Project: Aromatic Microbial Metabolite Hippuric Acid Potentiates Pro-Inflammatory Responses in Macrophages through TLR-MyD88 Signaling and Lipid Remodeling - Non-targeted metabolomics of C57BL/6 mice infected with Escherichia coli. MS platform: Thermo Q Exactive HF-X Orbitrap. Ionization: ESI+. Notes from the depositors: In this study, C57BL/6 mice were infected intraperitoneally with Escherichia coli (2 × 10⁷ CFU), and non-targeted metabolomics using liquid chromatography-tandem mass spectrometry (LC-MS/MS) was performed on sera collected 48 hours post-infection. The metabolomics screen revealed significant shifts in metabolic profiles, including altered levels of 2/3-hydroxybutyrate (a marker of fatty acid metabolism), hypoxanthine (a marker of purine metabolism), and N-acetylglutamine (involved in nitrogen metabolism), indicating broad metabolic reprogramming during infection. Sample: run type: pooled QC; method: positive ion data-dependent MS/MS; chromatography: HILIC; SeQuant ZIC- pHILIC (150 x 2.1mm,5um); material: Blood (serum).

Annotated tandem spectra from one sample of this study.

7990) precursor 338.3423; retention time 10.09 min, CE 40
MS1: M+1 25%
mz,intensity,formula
55.0547,153,C4H7+
57.0701,153,C4H9+
69.0701,242,C5H9+
81.0698,135,C6H9+
83.0858,240,C6H11+
95.0857,150,C7H11+
97.1015,214,C7H13+
303.3040,138,
321.3167,195,C22H41O+ loss of NH3
338.3424,999,C22H44NO+ precursor
Interpretation: Lipid FA 22:1 amide (C22H43NO, [M+H]+), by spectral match. The chain is known only by its carbons and double bonds. Belongs to fatty acid amide.

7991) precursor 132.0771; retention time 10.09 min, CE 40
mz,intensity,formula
51.9193,88,
86.0601,150,
88.0760,287,
90.0552,999,C3H8NO2+ loss of CH2N2
132.0771,646,C4H10N3O2+ precursor
Interpretation: C4H10N3O2+; most likely C4H9N3O2 as [M+H]+. No structure assigned. Likely class: Carboxylic acids and derivatives. Estimated probability 0.93.
Ranked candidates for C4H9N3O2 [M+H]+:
Creatine, CN(CC(=O)O)C(=N)N (48%)
other (52%)

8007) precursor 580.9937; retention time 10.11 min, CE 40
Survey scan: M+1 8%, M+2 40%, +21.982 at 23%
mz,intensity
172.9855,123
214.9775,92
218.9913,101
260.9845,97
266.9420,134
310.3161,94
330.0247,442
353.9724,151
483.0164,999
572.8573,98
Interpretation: Unknown.

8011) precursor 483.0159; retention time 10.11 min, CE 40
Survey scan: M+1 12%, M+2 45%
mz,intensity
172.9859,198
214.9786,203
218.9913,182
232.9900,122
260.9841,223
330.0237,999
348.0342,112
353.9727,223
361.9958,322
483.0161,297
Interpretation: Not annotated.

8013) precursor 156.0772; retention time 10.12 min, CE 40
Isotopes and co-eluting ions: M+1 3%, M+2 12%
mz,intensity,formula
58.0655,23,
74.9377,27,
83.0606,66,C4H7N2+ from *Cc1cnc[nH]1
93.0451,43,C5H5N2+ loss of CH5NO2
95.0606,63,C5H7N2+ loss of CH3NO2
110.0716,999,C5H8N3+ histidine immonium
115.9644,67,
156.0773,214,C6H10N3O2+ precursor
Interpretation: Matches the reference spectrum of histidine. Formula C6H9N3O2, ion [M+H]+, structure NC(Cc1cnc[nH]1)C(=O)O. (Organic acids and derivatives > Carboxylic acids and derivatives)
